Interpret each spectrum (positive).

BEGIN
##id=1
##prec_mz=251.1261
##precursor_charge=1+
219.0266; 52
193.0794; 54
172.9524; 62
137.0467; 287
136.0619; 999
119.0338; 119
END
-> Ion C10H15N6O2+, likely [M+H]+ of C10H14N6O2; structure open. Elutes at 0.4 min.
Chance of each structure for C10H14N6O2 [M+H]+: Nc1ncnc2c1ncn2C1CC(N)C(CO)O1 (20%); 2-(aminomethyl)-5-(6-aminopurin-9-yl)oxolan-3-ol, NCC1OC(n2cnc3c(N)ncnc32)CC1O (7%); 4-amino-2-(6-aminopurin-9-yl)-5-methyloxolan-3-ol, CC1OC(n2cnc3c(N)ncnc32)C(O)C1N (7%); 5-(aminomethyl)-2-(6-aminopurin-9-yl)oxolan-3-ol, NCC1CC(O)C(n2cnc3c(N)ncnc32)O1 (5%); 4-amino-5-(6-aminopurin-9-yl)-2-methyloxolan-3-ol, CC1OC(n2cnc3c(N)ncnc32)C(N)C1O (4%); not listed (57%)
Peak formulas, by exact mass: m/z 136.0619 C5H6N5+

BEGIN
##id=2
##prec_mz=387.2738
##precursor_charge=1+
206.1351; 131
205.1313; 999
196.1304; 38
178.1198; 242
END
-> Composition C20H36N4NaO2+; not identified further. Elutes at 3.6 min.
Peak formulas, by exact mass: m/z 205.1313 C10H18N2NaO+; m/z 178.1198 C9H17NNaO+

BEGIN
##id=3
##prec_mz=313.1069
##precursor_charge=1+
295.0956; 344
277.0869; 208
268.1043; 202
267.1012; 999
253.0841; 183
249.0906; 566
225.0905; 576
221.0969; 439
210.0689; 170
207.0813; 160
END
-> Ion C18H17O5+, likely [M+H]+ of C18H16O5; structure open. Elutes at 3.7 min.
Peak formulas, by exact mass: m/z 295.0956 C18H15O4+; m/z 277.0869 C18H13O3+; m/z 267.1012 C17H15O3+; m/z 253.0841 C16H13O3+; m/z 249.0906 C17H13O2+; m/z 225.0905 C15H13O2+; m/z 221.0969 C16H13O+; m/z 207.0813 C15H11O+

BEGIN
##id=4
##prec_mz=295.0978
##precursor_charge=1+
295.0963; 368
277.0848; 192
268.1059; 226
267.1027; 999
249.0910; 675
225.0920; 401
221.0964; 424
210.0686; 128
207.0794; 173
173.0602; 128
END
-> Composition C18H15O4+; not identified further. Elutes at 3.7 min.
Peak formulas, by exact mass: m/z 295.0963 precursor; m/z 277.0848 C18H13O3+; m/z 267.1027 C17H15O3+; m/z 249.0910 C17H13O2+; m/z 225.0920 C15H13O2+; m/z 221.0964 C16H13O+; m/z 207.0794 C15H11O+; m/z 173.0602 C11H9O2+

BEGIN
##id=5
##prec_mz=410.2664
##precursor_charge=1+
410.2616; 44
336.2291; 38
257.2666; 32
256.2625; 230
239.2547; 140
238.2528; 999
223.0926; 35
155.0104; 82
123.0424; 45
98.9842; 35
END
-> [M+H]+ of LPE O-14:1, C19H40NO6P. Elutes at 6.0 min.
Peak formulas, by exact mass: m/z 256.2625 C16H34NO+; m/z 238.2528 C16H32N+; m/z 155.0104 C3H8O5P+

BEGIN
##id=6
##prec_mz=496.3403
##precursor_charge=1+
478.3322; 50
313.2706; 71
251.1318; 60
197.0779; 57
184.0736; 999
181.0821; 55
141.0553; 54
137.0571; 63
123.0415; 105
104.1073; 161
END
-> lysophosphatidylcholine; LPC 16:0; C24H50NO7P; [M+H]+. Elutes at 6.5 min.
Peak formulas, by exact mass: m/z 478.3322 C24H49NO6P+; m/z 184.0736 C5H15NO4P+; m/z 141.0553 C7H9O3+; m/z 104.1073 C5H14NO+

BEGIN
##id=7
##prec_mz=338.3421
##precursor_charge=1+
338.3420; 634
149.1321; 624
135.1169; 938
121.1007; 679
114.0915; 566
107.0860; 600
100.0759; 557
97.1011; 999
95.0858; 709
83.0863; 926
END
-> Composition C22H44NO+; not identified further. Elutes at 9.1 min.
Peak formulas, by exact mass: m/z 338.3420 precursor; m/z 149.1321 C11H17+; m/z 135.1169 C10H15+; m/z 121.1007 C9H13+; m/z 114.0915 C6H12NO+; m/z 107.0860 C8H11+; m/z 100.0759 C5H10NO+; m/z 97.1011 C7H13+; m/z 95.0858 C7H11+; m/z 83.0863 C6H11+

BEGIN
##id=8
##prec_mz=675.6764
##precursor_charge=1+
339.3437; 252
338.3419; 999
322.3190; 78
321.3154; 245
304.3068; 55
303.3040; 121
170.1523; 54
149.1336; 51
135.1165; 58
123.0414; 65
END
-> Composition C44H87N2O2+; not identified further. Elutes at 9.1 min.
Peak formulas, by exact mass: m/z 338.3419 C22H44NO+; m/z 321.3154 C22H41O+; m/z 303.3040 C22H39+; m/z 149.1336 C11H17+; m/z 135.1165 C10H15+

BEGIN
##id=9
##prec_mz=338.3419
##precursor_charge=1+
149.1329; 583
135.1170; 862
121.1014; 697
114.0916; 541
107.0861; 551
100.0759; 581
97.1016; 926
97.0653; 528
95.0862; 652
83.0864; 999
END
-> Composition C22H44NO+; not identified further. Class: Fatty Acyls. Elutes at 9.1 min.
Peak formulas, by exact mass: m/z 149.1329 C11H17+; m/z 135.1170 C10H15+; m/z 121.1014 C9H13+; m/z 114.0916 C6H12NO+; m/z 107.0861 C8H11+; m/z 100.0759 C5H10NO+; m/z 97.1016 C7H13+; m/z 97.0653 C6H9O+; m/z 95.0862 C7H11+; m/z 83.0864 C6H11+

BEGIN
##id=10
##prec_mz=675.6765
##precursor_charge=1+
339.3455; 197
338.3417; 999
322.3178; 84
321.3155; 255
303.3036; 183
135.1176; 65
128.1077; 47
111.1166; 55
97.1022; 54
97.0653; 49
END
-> Composition C44H87N2O2+; not identified further. Elutes at 9.1 min.
Peak formulas, by exact mass: m/z 338.3417 C22H44NO+; m/z 321.3155 C22H41O+; m/z 303.3036 C22H39+; m/z 135.1176 C10H15+; m/z 128.1077 C7H14NO+; m/z 111.1166 C8H15+; m/z 97.1022 C7H13+; m/z 97.0653 C6H9O+

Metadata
Organism or sample type: Ceratotherium simum simum
Acquired on: maXis
Preparation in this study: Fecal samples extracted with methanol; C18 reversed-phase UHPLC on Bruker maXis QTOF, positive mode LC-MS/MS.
Extract: methanol
Material: feces
Method: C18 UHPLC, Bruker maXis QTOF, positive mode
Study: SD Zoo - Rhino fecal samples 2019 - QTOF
